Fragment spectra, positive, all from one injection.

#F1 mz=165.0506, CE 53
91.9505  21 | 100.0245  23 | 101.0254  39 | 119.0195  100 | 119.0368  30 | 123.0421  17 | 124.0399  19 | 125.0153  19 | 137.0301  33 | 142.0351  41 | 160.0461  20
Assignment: Unassigned. It comes off at 885 s.

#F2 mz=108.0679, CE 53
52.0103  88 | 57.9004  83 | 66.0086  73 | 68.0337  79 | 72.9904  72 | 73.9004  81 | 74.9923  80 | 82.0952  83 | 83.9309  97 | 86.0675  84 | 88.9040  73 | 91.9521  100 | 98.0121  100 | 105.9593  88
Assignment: No annotation. It comes off at 859 s.

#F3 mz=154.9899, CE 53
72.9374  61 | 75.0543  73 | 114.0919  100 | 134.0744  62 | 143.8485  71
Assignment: No annotation. It comes off at 905 s.

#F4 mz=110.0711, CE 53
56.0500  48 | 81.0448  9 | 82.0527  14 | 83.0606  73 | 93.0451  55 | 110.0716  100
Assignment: The ion is C5H8N3+. Possibly formed in the source. It comes off at 961 s.
Peak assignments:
56.0500 C3H6N+ (C2H2N2 lost)
81.0448 C4H5N2+ (CH3N lost)
83.0606 C4H7N2+ (HCN lost)
93.0451 C5H5N2+ (NH3 lost)
110.0716 C5H8N3+ precursor

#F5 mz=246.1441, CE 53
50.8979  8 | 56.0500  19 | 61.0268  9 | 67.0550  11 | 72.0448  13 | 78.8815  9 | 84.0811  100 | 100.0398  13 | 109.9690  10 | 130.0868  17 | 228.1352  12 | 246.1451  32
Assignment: C10H20N3O4+; most likely C10H19N3O4 as [M+H]+. No structure assigned. Likely class: Carboxylic acids and derivatives. It comes off at 938 s.
Peak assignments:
56.0500 C3H6N+
67.0550 C5H7+
72.0448 C3H6NO+
84.0811 C5H10N+
100.0398 C4H6NO2+
130.0868 C6H12NO2+
228.1352 C10H18N3O3+ (H2O lost)
246.1451 C10H20N3O4+ precursor

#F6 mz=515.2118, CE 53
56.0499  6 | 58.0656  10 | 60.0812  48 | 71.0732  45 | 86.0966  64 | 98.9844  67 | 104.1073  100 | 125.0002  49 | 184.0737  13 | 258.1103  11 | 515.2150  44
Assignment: The ion is C16H41N2O12P2+. Likely class: Glycerophospholipids. It comes off at 832 s.
Possible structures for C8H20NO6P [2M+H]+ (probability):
Glycero-3-phosphocholine, C[N+](C)(C)CCOP(=O)([O-])OCC(O)CO 30%
other 70%
Peak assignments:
56.0499 C3H6N+
58.0656 C3H8N+
60.0812 C3H10N+
86.0966 C5H12N+
98.9844 H4O4P+
104.1073 C5H14NO+
125.0002 C2H6O4P+
184.0737 C5H15NO4P+
258.1103 C8H21NO6P+
515.2150 C16H41N2O12P2+ precursor

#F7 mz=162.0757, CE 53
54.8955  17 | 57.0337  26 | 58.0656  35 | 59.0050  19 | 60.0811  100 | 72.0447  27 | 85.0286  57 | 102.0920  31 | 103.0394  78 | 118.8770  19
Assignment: The ion is C6H12NO4+. It comes off at 882 s.
Possible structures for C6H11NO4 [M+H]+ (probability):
3-aminoadipic acid, NC(CCC(=O)O)CC(=O)O 5%
Aminoadipate, NC(CCCC(=O)O)C(=O)O 4%
6-amino-4-hydroxy-6-oxohexanoic acid, NC(=O)CC(O)CCC(=O)O 4%
other 87%
Peak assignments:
57.0337 C3H5O+
58.0656 C3H8N+
60.0811 C3H10N+
72.0447 C3H6NO+ (C3H6O3 lost)
85.0286 C4H5O2+ (C2H7NO2 lost)
103.0394 C4H7O3+ (C2H5NO lost)

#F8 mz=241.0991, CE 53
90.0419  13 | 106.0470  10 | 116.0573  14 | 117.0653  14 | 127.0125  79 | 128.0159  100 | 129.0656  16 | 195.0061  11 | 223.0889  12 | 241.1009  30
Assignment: No confident match or formula. It comes off at 809 s.

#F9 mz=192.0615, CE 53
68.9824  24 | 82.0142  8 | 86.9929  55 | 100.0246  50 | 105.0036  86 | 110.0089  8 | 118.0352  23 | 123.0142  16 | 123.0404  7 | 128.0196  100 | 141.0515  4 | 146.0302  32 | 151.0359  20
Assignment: No annotation. It comes off at 862 s.

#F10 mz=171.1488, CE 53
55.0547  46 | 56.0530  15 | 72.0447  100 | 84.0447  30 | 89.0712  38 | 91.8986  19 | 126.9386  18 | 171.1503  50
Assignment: C9H19N2O+; most likely C9H18N2O as [M+H]+. No structure assigned. It comes off at 855 s.
Possible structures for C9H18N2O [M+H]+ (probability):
3-Cyclohexyl-1,1-dimethylurea, CN(C)C(=O)NC1CCCCC1 32%
N,N,4,4,6-pentamethyl-5,6-dihydro-1,3-oxazin-2-amine, CC1CC(C)(C)N=C(N(C)C)O1 5%
other 63%
Peak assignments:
55.0547 C4H7+
72.0447 C3H6NO+ (C6H13N lost)
84.0447 C4H6NO+ (C5H13N lost)
89.0712 C3H9N2O+ (C6H10 lost)
171.1503 C9H19N2O+ precursor

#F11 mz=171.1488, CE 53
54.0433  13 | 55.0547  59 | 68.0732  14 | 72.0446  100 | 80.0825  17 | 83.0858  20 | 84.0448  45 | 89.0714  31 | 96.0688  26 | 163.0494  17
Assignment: C9H19N2O+; most likely C9H18N2O as [M+H]+. No structure assigned. It comes off at 813 s.
Possible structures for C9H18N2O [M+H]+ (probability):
3-Cyclohexyl-1,1-dimethylurea, CN(C)C(=O)NC1CCCCC1 50%
other 50%
Peak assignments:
55.0547 C4H7+
72.0446 C3H6NO+ (C6H13N lost)
83.0858 C6H11+ (C3H8N2O lost)
84.0448 C4H6NO+ (C5H13N lost)
89.0714 C3H9N2O+ (C6H10 lost)

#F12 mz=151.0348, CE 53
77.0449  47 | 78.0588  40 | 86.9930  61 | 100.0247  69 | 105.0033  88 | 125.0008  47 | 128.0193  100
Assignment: Unassigned. It comes off at 842 s.

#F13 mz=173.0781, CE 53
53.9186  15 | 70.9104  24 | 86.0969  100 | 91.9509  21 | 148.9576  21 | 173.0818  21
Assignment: Not annotated. It comes off at 929 s.

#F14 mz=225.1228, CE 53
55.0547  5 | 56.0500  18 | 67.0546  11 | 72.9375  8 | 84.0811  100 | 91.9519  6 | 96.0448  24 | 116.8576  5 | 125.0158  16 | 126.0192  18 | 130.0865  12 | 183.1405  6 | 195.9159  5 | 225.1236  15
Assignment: The ion is C11H17N2O3+. Likely class: Carboxylic acids and derivatives. It comes off at 912 s.
Possible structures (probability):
2-amino-6-(3-hydroxypyridin-1-ium-1-yl)hexanoic acid, NC(CCCC[n+]1cccc(O)c1)C(=O)O as [M]+ 22%
NC(CCCCn1ccc(=O)cc1)C(=O)O as [M+H]+ (in silico) 6%
other 72%
Peak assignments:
55.0547 C4H7+
56.0500 C3H6N+
67.0546 C5H7+
84.0811 C5H10N+
96.0448 C5H6NO+
126.0192 C5H4NO3+ (C6H13N lost)
130.0865 C6H12NO2+ (C5H5NO lost)
225.1236 C11H17N2O3+ precursor

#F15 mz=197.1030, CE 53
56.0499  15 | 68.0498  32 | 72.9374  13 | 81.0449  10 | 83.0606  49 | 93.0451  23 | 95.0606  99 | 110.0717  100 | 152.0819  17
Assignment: C8H13N4O2+; most likely C8H12N4O2 as [M+H]+. No structure assigned. Likely class: Carboxylic acids and derivatives. It comes off at 905 s.
Possible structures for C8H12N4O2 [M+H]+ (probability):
2-acetamido-3-(1H-imidazol-5-yl)propanamide, CC(=O)NC(Cc1cnc[nH]1)C(N)=O 43%
N-acetyl-2-amino-3-(1H-imidazol-5-yl)propanamide, CC(=O)NC(=O)C(N)Cc1cnc[nH]1 32%
other 25%
Peak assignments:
56.0499 C3H6N+
68.0498 C4H6N+
81.0449 C4H5N2+
83.0606 C4H7N2+
93.0451 C5H5N2+
95.0606 C5H7N2+
110.0717 C5H8N3+ (C3H5NO2 lost)
152.0819 C7H10N3O+ (CH3NO lost)

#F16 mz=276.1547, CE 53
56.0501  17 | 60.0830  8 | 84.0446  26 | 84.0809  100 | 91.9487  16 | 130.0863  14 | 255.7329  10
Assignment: C11H22N3O5+; most likely C11H21N3O5 as [M+H]+. No structure assigned. Likely class: Carboxylic acids and derivatives. It comes off at 909 s.
Possible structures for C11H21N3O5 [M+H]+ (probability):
gamma-Glutamyllysine, NCCCCC(NC(=O)CCC(N)C(=O)O)C(=O)O 18%
lysylglutamic acid, NCCCCC(N)C(=O)NC(CCC(=O)O)C(=O)O 10%
H-Glu-Lys-OH, NCCCCC(NC(=O)C(N)CCC(=O)O)C(=O)O 4%
NC(CCCCNC(=O)CCC(N)C(=O)O)C(=O)O 4%
other 64%
Peak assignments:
56.0501 C3H6N+
84.0446 C4H6NO+
84.0809 C5H10N+
130.0863 C6H12NO2+

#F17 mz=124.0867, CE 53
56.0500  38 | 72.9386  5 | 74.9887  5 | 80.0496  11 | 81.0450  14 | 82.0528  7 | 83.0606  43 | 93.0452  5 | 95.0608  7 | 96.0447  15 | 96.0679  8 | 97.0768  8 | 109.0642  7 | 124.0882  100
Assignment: The ion is C6H10N3+. Possibly formed in the source. It comes off at 948 s.
Peak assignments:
56.0500 C3H6N+ (C3H4N2 lost)
80.0496 C5H6N+ (CH4N2 lost)
81.0450 C4H5N2+ (C2H5N lost)
83.0606 C4H7N2+ (C2H3N lost)
93.0452 C5H5N2+ (CH5N lost)
95.0608 C5H7N2+ (CH3N lost)
97.0768 C5H9N2+ (HCN lost)
109.0642 C5H7N3+•
124.0882 C6H10N3+ precursor

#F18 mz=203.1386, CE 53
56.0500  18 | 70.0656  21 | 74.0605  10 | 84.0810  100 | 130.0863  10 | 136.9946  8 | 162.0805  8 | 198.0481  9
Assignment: C9H19N2O3+; most likely C9H18N2O3 as [M+H]+. No structure assigned. Likely class: Carboxylic acids and derivatives. It comes off at 925 s.
Peak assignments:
56.0500 C3H6N+
70.0656 C4H8N+
74.0605 C3H8NO+
84.0810 C5H10N+
130.0863 C6H12NO2+ (C3H7NO lost)

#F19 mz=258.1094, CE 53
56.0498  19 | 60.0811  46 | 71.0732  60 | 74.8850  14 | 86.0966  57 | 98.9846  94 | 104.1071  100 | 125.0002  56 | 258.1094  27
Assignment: [M+H]+ of Glycero-3-phosphocholine (C8H20NO6P); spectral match. C[N+](C)(C)CCOP(=O)([O-])OCC(O)CO. Belongs to Lipids and lipid-like molecules > Glycerophospholipids. It comes off at 895 s.
Peak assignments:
56.0498 C3H6N+
60.0811 C3H10N+ protonated trimethylamine
86.0966 C5H12N+
98.9846 H4O4P+
104.1071 C5H14NO+ choline
125.0002 C2H6O4P+
258.1094 C8H21NO6P+ precursor

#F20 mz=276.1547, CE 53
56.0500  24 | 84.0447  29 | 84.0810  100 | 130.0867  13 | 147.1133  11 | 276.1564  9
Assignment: C11H22N3O5+; most likely C11H21N3O5 as [M+H]+. No structure assigned. Likely class: Carboxylic acids and derivatives. It comes off at 955 s.
Possible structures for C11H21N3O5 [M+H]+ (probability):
gamma-Glutamyllysine, NCCCCC(NC(=O)CCC(N)C(=O)O)C(=O)O 22%
lysylglutamic acid, NCCCCC(N)C(=O)NC(CCC(=O)O)C(=O)O 10%
H-Glu-Lys-OH, NCCCCC(NC(=O)C(N)CCC(=O)O)C(=O)O 4%
NC(CCCCNC(=O)CCC(N)C(=O)O)C(=O)O 4%
other 60%
Peak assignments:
56.0500 C3H6N+
84.0447 C4H6NO+
84.0810 C5H10N+
130.0867 C6H12NO2+
147.1133 C6H15N2O2+
276.1564 C11H22N3O5+ precursor

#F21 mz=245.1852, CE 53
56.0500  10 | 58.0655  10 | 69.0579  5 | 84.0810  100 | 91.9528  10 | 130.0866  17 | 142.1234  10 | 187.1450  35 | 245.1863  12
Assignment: C12H25N2O3+; most likely C12H24N2O3 as [M+H]+. No structure assigned. Likely class: Carboxylic acids and derivatives. It comes off at 829 s.
Possible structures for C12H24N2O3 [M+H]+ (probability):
CC(=O)CC(C)(C)NCCCCC(N)C(=O)O (in silico) 13%
other 87%
Peak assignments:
56.0500 C3H6N+
58.0655 C3H8N+
84.0810 C5H10N+
130.0866 C6H12NO2+
142.1234 C8H16NO+
187.1450 C9H19N2O2+ (C3H6O lost)
245.1863 C12H25N2O3+ precursor

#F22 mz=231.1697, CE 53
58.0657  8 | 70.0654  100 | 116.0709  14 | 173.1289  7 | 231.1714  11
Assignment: The ion is C11H23N2O3+. It comes off at 846 s.
Peak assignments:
58.0657 C3H8N+
70.0654 C4H8N+
116.0709 C5H10NO2+
173.1289 C8H17N2O2+ (C3H6O lost)
231.1714 C11H23N2O3+ precursor

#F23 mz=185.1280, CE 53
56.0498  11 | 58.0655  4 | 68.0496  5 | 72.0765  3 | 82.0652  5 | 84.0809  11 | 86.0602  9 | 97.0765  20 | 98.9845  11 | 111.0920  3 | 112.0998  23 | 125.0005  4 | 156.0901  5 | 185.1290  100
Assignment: The ion is C9H17N2O2+. It comes off at 836 s.
Peak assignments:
56.0498 C3H6N+
58.0655 C3H8N+
68.0496 C4H6N+
82.0652 C5H8N+
84.0809 C5H10N+
86.0602 C4H8NO+ (C5H9NO lost)
97.0765 C5H9N2+ (C4H8O2 lost)
111.0920 C6H11N2+ (C3H6O2 lost)
185.1290 C9H17N2O2+ precursor

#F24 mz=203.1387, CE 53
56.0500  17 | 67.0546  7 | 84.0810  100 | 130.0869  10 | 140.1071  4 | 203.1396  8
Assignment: C9H19N2O3+; most likely C9H18N2O3 as [M+H]+. No structure assigned. Likely class: Carboxylic acids and derivatives. It comes off at 948 s.
Peak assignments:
56.0500 C3H6N+
67.0546 C5H7+
84.0810 C5H10N+
130.0869 C6H12NO2+ (C3H7NO lost)
140.1071 C8H14NO+ (CH5NO2 lost)
203.1396 C9H19N2O3+ precursor

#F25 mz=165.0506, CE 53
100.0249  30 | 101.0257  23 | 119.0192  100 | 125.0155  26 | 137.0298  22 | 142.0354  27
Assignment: Unassigned. It comes off at 908 s.

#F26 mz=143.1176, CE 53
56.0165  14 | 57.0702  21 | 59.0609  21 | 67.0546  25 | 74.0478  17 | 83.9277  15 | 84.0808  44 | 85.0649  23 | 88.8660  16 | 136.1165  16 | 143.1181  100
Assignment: The ion is C7H15N2O+. Possibly formed in the source. It comes off at 918 s.
Peak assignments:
57.0702 C4H9+ (C3H6N2O lost)
59.0609 C2H7N2+ (C5H8O lost)
67.0546 C5H7+ (C2H8N2O lost)
84.0808 C5H10N+ (C2H5NO lost)
85.0649 C5H9O+ (C2H6N2 lost)
143.1181 C7H15N2O+ precursor

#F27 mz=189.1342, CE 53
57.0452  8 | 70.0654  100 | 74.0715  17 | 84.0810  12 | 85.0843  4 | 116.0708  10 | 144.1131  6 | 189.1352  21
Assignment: C7H17N4O2+; most likely C7H16N4O2 as [M+H]+. No structure assigned. Likely class: Carboxylic acids and derivatives. It comes off at 947 s.
Possible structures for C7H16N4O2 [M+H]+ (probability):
N(5)-methyl-arginine, CN(CCCC(N)C(=O)O)C(=N)N 11%
other 89%
Peak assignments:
57.0452 C2H5N2+
70.0654 C4H8N+
84.0810 C5H10N+
116.0708 C5H10NO2+ (C2H7N3 lost)
144.1131 C6H14N3O+ (CH3NO lost)
189.1352 C7H17N4O2+ precursor

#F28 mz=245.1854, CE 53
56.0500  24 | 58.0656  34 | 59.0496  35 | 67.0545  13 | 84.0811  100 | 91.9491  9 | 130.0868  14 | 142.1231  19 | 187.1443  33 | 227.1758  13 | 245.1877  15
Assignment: The ion is C12H25N2O3+. It comes off at 866 s.
Peak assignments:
56.0500 C3H6N+
58.0656 C3H8N+
59.0496 C3H7O+
67.0545 C5H7+
84.0811 C5H10N+
130.0868 C6H12NO2+
142.1231 C8H16NO+
187.1443 C9H19N2O2+ (C3H6O lost)
227.1758 C12H23N2O2+ (H2O lost)
245.1877 C12H25N2O3+ precursor

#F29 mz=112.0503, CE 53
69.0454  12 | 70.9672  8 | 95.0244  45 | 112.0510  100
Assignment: C4H6N3O+; most likely C4H5N3O as [M+H]+. No structure assigned. It comes off at 813 s.
Possible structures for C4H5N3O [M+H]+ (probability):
Cytosine, N=c1ccnc(O)[nH]1 34%
Imexon, NC1=NC(=O)N2CC12 6%
other 60%
Peak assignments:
69.0454 C3H5N2+ (HNCO lost)
95.0244 C4H3N2O+ (NH3 lost)
112.0510 C4H6N3O+ precursor

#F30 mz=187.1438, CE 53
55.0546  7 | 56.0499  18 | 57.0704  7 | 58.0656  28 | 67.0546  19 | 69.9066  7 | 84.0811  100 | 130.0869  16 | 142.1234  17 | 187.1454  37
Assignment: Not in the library, but it fragments like NIL (CC(N)=NCCCCC(N)C(=O)O) offset by -0.9952 = +CH -N. (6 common, 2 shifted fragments) Ion C9H19N2O2+, neutral C9H18N2O2. Treat the relationship as a lead only. It comes off at 872 s.
Peak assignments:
55.0546 C4H7+
56.0499 C3H6N+
57.0704 C4H9+
58.0656 C3H8N+
67.0546 C5H7+
84.0811 C5H10N+
130.0869 C6H12NO2+ (C3H7N lost)
142.1234 C8H16NO+ (CH3NO lost)
187.1454 C9H19N2O2+ precursor

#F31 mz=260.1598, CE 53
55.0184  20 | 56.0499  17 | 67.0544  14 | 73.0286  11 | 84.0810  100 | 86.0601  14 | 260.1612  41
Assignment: C11H22N3O4+; most likely C11H21N3O4 as [M+H]+. No structure assigned. Likely class: Carboxylic acids and derivatives. It comes off at 889 s.
Peak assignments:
55.0184 C3H3O+
56.0499 C3H6N+
67.0544 C5H7+
73.0286 C3H5O2+
84.0810 C5H10N+
86.0601 C4H8NO+
260.1612 C11H22N3O4+ precursor

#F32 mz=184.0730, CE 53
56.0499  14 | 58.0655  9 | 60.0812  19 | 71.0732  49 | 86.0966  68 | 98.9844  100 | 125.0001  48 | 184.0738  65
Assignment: The ion is C5H15NO4P+. It comes off at 832 s.
Peak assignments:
56.0499 C3H6N+
58.0655 C3H8N+
60.0812 C3H10N+
86.0966 C5H12N+ (H3PO4 lost)
98.9844 H4O4P+ (C5H11N lost)
125.0001 C2H6O4P+ (C3H9N lost)
184.0738 C5H15NO4P+ precursor

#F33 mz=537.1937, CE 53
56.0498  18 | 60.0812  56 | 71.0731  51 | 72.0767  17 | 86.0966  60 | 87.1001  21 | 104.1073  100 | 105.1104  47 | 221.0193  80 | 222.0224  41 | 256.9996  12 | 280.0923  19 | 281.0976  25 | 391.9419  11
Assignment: The ion is C16H40N2NaO12P2+. Likely class: Glycerophospholipids. It comes off at 833 s.
Possible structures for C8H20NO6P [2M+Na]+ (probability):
Glycero-3-phosphocholine, C[N+](C)(C)CCOP(=O)([O-])OCC(O)CO 30%
other 70%
Peak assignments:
56.0498 C3H6N+
60.0812 C3H10N+
86.0966 C5H12N+
104.1073 C5H14NO+
280.0923 C8H20NNaO6P+

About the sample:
Source: Rattus norvegicus
Acquired on: Thermo Q Exactive Orbitrap
Health: control (group housed)
Material: serum
Time: 3 weeks treatment
Treatment: vehicle (saline)
Sample: group: Control; chromatography: HILIC; SeQuant ZIC-HILIC (150 x 2.1mm,5um)
Project: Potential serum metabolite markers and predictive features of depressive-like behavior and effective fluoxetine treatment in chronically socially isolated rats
